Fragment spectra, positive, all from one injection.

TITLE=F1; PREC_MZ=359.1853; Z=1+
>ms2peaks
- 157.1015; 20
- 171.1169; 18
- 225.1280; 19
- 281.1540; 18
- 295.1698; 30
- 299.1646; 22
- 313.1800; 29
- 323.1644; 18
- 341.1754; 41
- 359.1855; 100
Ion formula C21H27O5+; adduct and structure open. (p = 1.00). tR 7.9 min.
Peak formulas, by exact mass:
m/z 359.1855 C21H27O5+ (precursor)
m/z 341.1754 C21H25O4+ loss of H2O
m/z 323.1644 C21H23O3+ loss of 2 H2O
m/z 313.1800 C20H25O3+ loss of CH2O2
m/z 299.1646 C19H23O3+ loss of C2H4O2
m/z 295.1698 C20H23O2+ loss of CH2O2 + H2O
m/z 281.1540 C19H21O2+ loss of C2H6O3
m/z 225.1280 C16H17O+
m/z 171.1169 C13H15+
m/z 157.1015 C12H13+

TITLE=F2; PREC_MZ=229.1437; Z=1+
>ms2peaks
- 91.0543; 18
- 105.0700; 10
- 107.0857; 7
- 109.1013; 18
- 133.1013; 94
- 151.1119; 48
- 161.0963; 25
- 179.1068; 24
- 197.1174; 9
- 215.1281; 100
Ion C12H21O4+, likely [M+H]+ of C12H20O4; structure open. (p = 0.99). tR 8.0 min.
Peak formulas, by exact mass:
m/z 215.1281 C11H19O4+ loss of CH2
m/z 197.1174 C11H17O3+ loss of CH4O
m/z 179.1068 C11H15O2+ loss of CH6O2
m/z 161.0963 C11H13O+ loss of CH8O3
m/z 151.1119 C10H15O+ loss of C2H6O3
m/z 133.1013 C10H13+ loss of C2H8O4
m/z 109.1013 C8H13+
m/z 107.0857 C8H11+
m/z 105.0700 C8H9+
m/z 91.0543 C7H7+

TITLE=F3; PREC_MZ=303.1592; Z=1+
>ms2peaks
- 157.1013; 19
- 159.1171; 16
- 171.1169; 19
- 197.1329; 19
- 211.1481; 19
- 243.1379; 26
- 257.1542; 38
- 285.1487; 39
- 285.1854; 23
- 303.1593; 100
Ion formula C18H23O4+; adduct and structure open. (p = 1.00). tR 8.0 min.
Peak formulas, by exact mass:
m/z 303.1593 C18H23O4+ (precursor)
m/z 285.1487 C18H21O3+ loss of H2O
m/z 257.1542 C17H21O2+ loss of CH2O2
m/z 243.1379 C16H19O2+ loss of C2H4O2
m/z 211.1481 C16H19+ loss of C2H4O4
m/z 197.1329 C15H17+
m/z 171.1169 C13H15+
m/z 159.1171 C12H15+
m/z 157.1013 C12H13+

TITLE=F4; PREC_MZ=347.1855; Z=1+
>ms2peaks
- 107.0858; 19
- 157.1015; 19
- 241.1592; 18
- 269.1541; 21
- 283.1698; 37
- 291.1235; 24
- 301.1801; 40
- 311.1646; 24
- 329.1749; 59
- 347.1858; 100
Ion formula C20H27O5+; adduct and structure open. (p = 1.00). tR 8.0 min.
Peak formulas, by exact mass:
m/z 347.1858 C20H27O5+ (precursor)
m/z 329.1749 C20H25O4+ loss of H2O
m/z 311.1646 C20H23O3+ loss of 2 H2O
m/z 301.1801 C19H25O3+ loss of CH2O2
m/z 291.1235 C16H19O5+ loss of C4H8
m/z 283.1698 C19H23O2+ loss of CH2O2 + H2O
m/z 269.1541 C18H21O2+ loss of C2H6O3
m/z 241.1592 C17H21O+
m/z 157.1015 C12H13+
m/z 107.0858 C8H11+

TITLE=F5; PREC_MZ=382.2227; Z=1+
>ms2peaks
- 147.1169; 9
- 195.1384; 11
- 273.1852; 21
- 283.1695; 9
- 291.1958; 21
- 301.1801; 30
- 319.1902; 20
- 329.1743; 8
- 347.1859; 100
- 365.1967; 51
Ion C20H32NO6+, likely [M+NH4]+ of C20H28O6; structure open. (p = 1.00). tR 8.1 min.
Peak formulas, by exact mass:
m/z 365.1967 C20H29O6+ loss of NH3
m/z 347.1859 C20H27O5+ loss of H2O + NH3
m/z 329.1743 C20H25O4+ loss of 2 H2O + NH3
m/z 319.1902 C19H27O4+ loss of CH5NO2
m/z 301.1801 C19H25O3+ loss of CH7NO3
m/z 291.1958 C18H27O3+ loss of C2H5NO3
m/z 283.1695 C19H23O2+ loss of CH9NO4
m/z 273.1852 C18H25O2+
m/z 195.1384 C12H19O2+
m/z 147.1169 C11H15+

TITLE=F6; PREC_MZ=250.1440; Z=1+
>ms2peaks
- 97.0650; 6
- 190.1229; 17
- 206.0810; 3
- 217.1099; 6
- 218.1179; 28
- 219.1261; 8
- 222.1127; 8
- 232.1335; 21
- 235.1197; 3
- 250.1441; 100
Ion formula C14H20NO3+; adduct and structure open. (p = 0.99). tR 8.1 min.
Peak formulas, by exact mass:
m/z 250.1441 C14H20NO3+ (precursor)
m/z 235.1197 C13H17NO3+•
m/z 232.1335 C14H18NO2+ loss of H2O
m/z 222.1127 C12H16NO3+ loss of C2H4
m/z 219.1261 C13H17NO2+•
m/z 218.1179 C13H16NO2+ loss of CH4O
m/z 217.1099 C13H15NO2+•
m/z 206.0810 C11H12NO3+ loss of C3H8
m/z 190.1229 C12H16NO+ loss of C2H4O2
m/z 97.0650 C6H9O+

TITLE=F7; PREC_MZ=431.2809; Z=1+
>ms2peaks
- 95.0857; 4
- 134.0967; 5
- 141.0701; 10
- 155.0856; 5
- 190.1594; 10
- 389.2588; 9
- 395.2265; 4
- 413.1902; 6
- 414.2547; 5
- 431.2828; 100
Ion C27H35N4O+, likely [M+H]+ of C27H34N4O; structure open. (p = 0.87). tR 8.1 min.
Peak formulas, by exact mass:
m/z 431.2828 C27H35N4O+ (precursor)
m/z 414.2547 C27H32N3O+ loss of NH3
m/z 389.2588 C26H33N2O+ loss of CH2N2
m/z 190.1594 C13H20N+
m/z 155.0856 C12H11+
m/z 141.0701 C11H9+
m/z 134.0967 C9H12N+
m/z 95.0857 C7H11+

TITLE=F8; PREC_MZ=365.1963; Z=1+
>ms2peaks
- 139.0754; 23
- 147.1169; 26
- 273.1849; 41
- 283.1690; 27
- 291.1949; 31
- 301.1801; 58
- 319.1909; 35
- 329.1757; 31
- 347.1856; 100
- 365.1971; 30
Ion formula C20H29O6+; adduct and structure open. (p = 1.00). tR 8.1 min.
Peak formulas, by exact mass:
m/z 365.1971 C20H29O6+ (precursor)
m/z 347.1856 C20H27O5+ loss of H2O
m/z 329.1757 C20H25O4+ loss of 2 H2O
m/z 319.1909 C19H27O4+ loss of CH2O2
m/z 301.1801 C19H25O3+ loss of CH2O2 + H2O
m/z 291.1949 C18H27O3+ loss of C2H2O3
m/z 283.1690 C19H23O2+ loss of CH6O4
m/z 273.1849 C18H25O2+ loss of C2H4O4
m/z 147.1169 C11H15+
m/z 139.0754 C8H11O2+

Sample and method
Source given for the study: environmental samples
Mass spectrometer: Q Exactive
Material: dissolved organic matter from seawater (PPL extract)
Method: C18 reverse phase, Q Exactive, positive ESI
Extract: solid phase extraction (PPL), methanol
Dataset: Lab ETNP 2017 and 2018
Tags: DOM, marine metabolomes
